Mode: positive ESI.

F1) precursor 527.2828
70.0652(53) C4H8N+ / 133.0608(13) C4H9N2O3+ / 169.1336(35) C9H17N2O+ / 171.1130(8) C8H15N2O2+ / 197.1285(52) C10H17N2O2+ / 199.1075(12) C9H15N2O3+ / 213.0870(10) C9H13N2O4+ / 230.1136(100) C9H16N3O4+ / 298.1759(18) C14H24N3O4+ / 331.1609(20) C13H23N4O6+ (loss of C10H16N2O2)
Assignment: Ion C23H39N6O8+, likely [M+H]+ of C23H38N6O8; structure open. Confidence 0.96. Retention time: 2.3 min.
Ranked candidates for C23H38N6O8 [M+H]+: CC(C)C(N)C(=O)N1CCCC1C(=O)NC(C(=O)N1CCCC1C(=O)NC(CC(N)=O)C(=O)O)C(C)O (in silico) (20%); something else (80%)

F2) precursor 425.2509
110.0713(74) C5H8N3+ / 136.0869(5) C7H10N3+ / 138.0662(5) C6H8N3O+ / 143.1180(8) C7H15N2O+ / 164.0820(5) C8H10N3O+ / 171.1129(7) C8H15N2O2+ / 181.1083(50) C8H13N4O+ / 209.1032(100) C9H13N4O2+ / 290.1609(31) C14H20N5O2+ (loss of C5H13NO3) / 308.1716(10) C14H22N5O3+ (loss of C5H11NO2)
Assignment: Ion C19H33N6O5+, likely [M+H]+ of C19H32N6O5; structure open. Confidence 0.96. Retention time: 2.3 min.
Ranked candidates for C19H32N6O5 [M+H]+: CC(NC(=O)C(N)Cc1cnc[nH]1)C(=O)NC(C(=O)NC(C(=O)O)C(C)C)C(C)C (in silico) (21%); something else (79%)

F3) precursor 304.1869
69.0700(4) / 70.0652(6) C4H8N+ / 74.0601(23) C3H8NO+ / 86.0964(100) C5H12N+ / 142.1227(16) C8H16NO+ (loss of C5H10N2O4) / 152.1071(4) / 173.0921(8) C7H13N2O3+ (loss of C6H13NO2) / 187.1441(51) C9H19N2O2+ (loss of C4H7NO3) / 191.1025(44) C7H15N2O4+ (loss of C6H11NO) / 215.1390(11) C10H19N2O3+ (loss of C3H7NO2)
Assignment: Ion C13H26N3O5+, likely [M+H]+ of C13H25N3O5; structure open. Confidence 0.99. Retention time: 2.3 min.
Ranked candidates for C13H25N3O5 [M+H]+: Ile-Thr-Ala, CCC(C)C(N)C(=O)NC(C(=O)NC(C)C(=O)O)C(C)O (45%); Leu-Thr-Ala, CC(C)CC(N)C(=O)NC(C(=O)NC(C)C(=O)O)C(C)O (6%); something else (49%)

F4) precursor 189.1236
75.0554(5) C2H7N2O+ (loss of C6H10O2) / 86.0602(2) / 86.0964(100) C5H12N+ (loss of C3H5NO3) / 87.0997(2) / 132.1019(85) C6H14NO2+ (loss of C2H3NO) / 133.1058(1) / 143.1179(58) C7H15N2O+ (loss of CH2O2) / 144.1214(2) / 171.1121(1) / 189.1233(3) C8H17N2O3+ precursor
Assignment: Ion C8H17N2O3+, likely [M+H]+ of C8H16N2O3; structure open. Confidence 0.98. Retention time: 2.3 min.
Ranked candidates for C8H16N2O3 [M+H]+: Gly-Ile, CCC(C)C(NC(=O)CN)C(=O)O (16%); Gly-Leu, CC(C)CC(NC(=O)CN)C(=O)O (12%); something else (72%)

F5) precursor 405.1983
56.0499(6) C3H6N+ / 74.0601(100) C3H8NO+ / 75.0553(9) C2H7N2O+ / 84.0444(5) C4H6NO+ / 86.0964(28) C5H12N+ / 134.0448(17) C4H8NO4+ / 143.1179(99) C7H15N2O+ / 171.1127(32) C8H15N2O2+ / 217.0818(26) C8H13N2O5+ (loss of C8H16N2O3) / 235.0924(62) C8H15N2O6+ (loss of C8H14N2O2)
Assignment: Ion C16H29N4O8+, likely [M+H]+ of C16H28N4O8; structure open. Confidence 0.95. Retention time: 2.3 min.

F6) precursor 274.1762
70.0652(6) C4H8N+ / 72.0810(2) / 74.0600(2) / 86.0964(100) C5H12N+ (loss of C7H12N2O4) / 90.0550(2) / 129.1023(2) / 157.1336(47) C8H17N2O+ (loss of C4H7NO3) / 161.0921(19) C6H13N2O3+ (loss of C6H11NO) / 175.1193(2) / 185.1285(13) C9H17N2O2+ (loss of C3H7NO2)
Assignment: Ion C12H24N3O4+, likely [M+H]+ of C12H23N3O4; structure open. Class: Polypeptides. Confidence 0.98. Retention time: 2.3 min.
Ranked candidates for C12H23N3O4 [M+H]+: Ile-Ala-Ala, CCC(C)C(N)C(=O)NC(C)C(=O)NC(C)C(=O)O (15%); Leu-Ala-Ala, CC(C)CC(N)C(=O)NC(C)C(=O)NC(C)C(=O)O (11%); something else (74%)

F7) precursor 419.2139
55.0546(3) / 72.0809(100) C4H10N+ / 86.0965(4) C5H12N+ / 134.0445(2) / 141.1021(2) / 159.1129(32) C7H15N2O2+ / 169.0972(8) C8H13N2O2+ / 187.1078(28) C8H15N2O3+ / 233.1131(15) C9H17N2O5+ (loss of C8H14N2O3) / 268.1650(3)
Assignment: Ion C17H31N4O8+, likely [M+H]+ of C17H30N4O8; structure open. Confidence 0.98. Retention time: 2.3 min.

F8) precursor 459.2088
70.0652(100) C4H8N+ / 72.0809(7) C4H10N+ / 183.1129(8) C9H15N2O2+ / 185.0920(27) C8H13N2O3+ / 213.0869(46) C9H13N2O4+ / 217.0818(12) C8H13N2O5+ / 229.1182(18) C10H17N2O4+ / 230.1135(6) C9H16N3O4+ / 245.0767(18) C9H13N2O6+ / 342.1292(11) C14H20N3O7+ (loss of C5H11NO2)
Assignment: Ion C19H31N4O9+, likely [M+H]+ of C19H30N4O9; structure open. Confidence 0.95. Retention time: 2.3 min.
Ranked candidates for C19H30N4O9 [M+H]+: CC(C)C(NC(=O)C(CCC(=O)O)NC(=O)C1CCCN1C(=O)C(N)CC(=O)O)C(=O)O (in silico) (15%); something else (85%)

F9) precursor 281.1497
55.0546(6) C4H7+ / 72.0809(100) C4H10N+ valine immonium / 73.0842(2) / 136.0757(10) C8H10NO+ tyrosine immonium / 165.0547(7) C9H9O3+ (piece *C(Cc1ccc(O)cc1)C(=O)O) / 182.0813(15) C9H12NO3+ (piece *NC(Cc1ccc(O)cc1)C(=O)O)
Assignment: Level 2: Val-Tyr | C14H20N2O4 | [M+H]+ | C(=O)(NC(Cc1ccc(O)cc1)C(=O)O)C(N)C(C)C A positional isomer or stereoisomer could give the same spectrum. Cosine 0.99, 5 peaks. Retention time: 2.4 min.

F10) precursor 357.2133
84.0808(100) C5H10N+ / 86.0964(52) C5H12N+ / 129.1022(94) C6H13N2O+ / 209.0921(38) C10H13N2O3+ (loss of C6H16N2O2) / 226.1186(55) C10H16N3O3+ (loss of C6H13NO2) / 244.1291(31) C10H18N3O4+ (loss of C6H11NO) / 260.1969(20) C12H26N3O3+ (loss of C4H3NO2) / 270.1811(64) C13H24N3O3+ (loss of C3H5NO2) / 339.2025(30) C16H27N4O4+ (loss of H2O) / 357.2130(64) C16H29N4O5+ precursor
Assignment: The ion is C16H29N4O5+. Confidence 0.99. Retention time: 2.4 min.

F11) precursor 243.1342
83.0603(2) / 84.0444(65) C4H6NO+ (loss of C7H13NO3) / 86.0964(100) C5H12N+ (loss of C6H7NO4) / 113.0710(2) / 129.0658(8) C5H9N2O2+ (loss of C6H10O2) / 129.1022(6) C6H13N2O+ (loss of C5H6O3) / 132.1019(73) C6H14NO2+ (loss of C5H5NO2) / 141.0658(7) C6H9N2O2+ (loss of C5H10O2) / 197.1284(42) C10H17N2O2+ (loss of CH2O2) / 243.1330(3) C11H19N2O4+ precursor
Assignment: The ion is C11H19N2O4+. Confidence 1.00. Retention time: 2.4 min.

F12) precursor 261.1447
84.0444(51) C4H6NO+ (loss of C7H15NO4) / 86.0964(79) C5H12N+ (loss of C6H9NO5) / 102.0550(18) C4H8NO2+ (loss of C7H13NO3) / 129.0660(9) C5H9N2O2+ (loss of C6H12O3) / 132.1019(100) C6H14NO2+ (loss of C5H7NO3) / 141.0658(8) C6H9N2O2+ (loss of C5H12O3) / 197.1284(91) C10H17N2O2+ (loss of CH2O2 + H2O) / 225.1232(4) / 242.1504(4) / 243.1337(30) C11H19N2O4+ (loss of H2O)
Assignment: Ion C11H21N2O5+, likely [M+H]+ of C11H20N2O5; structure open. Class: Carboxylic acids and derivatives. Confidence 0.98. Retention time: 2.4 min.
Ranked candidates for C11H20N2O5 [M+H]+: glutamylisoleucine, CCC(C)C(NC(=O)C(N)CCC(=O)O)C(=O)O (43%); Glu-Leu, CC(C)CC(NC(=O)C(N)CCC(=O)O)C(=O)O (3%); gamma-Glu-Ile, CCC(C)C(NC(=O)CCC(N)C(=O)O)C(=O)O (3%); something else (51%)

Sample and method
Organism listed for the study: Mammalia
Instrument: Q Exactive
Method: LC-MS/MS, Q Exactive, DDA
Extract: 50% methanol
Material: in vitro digested food
Project: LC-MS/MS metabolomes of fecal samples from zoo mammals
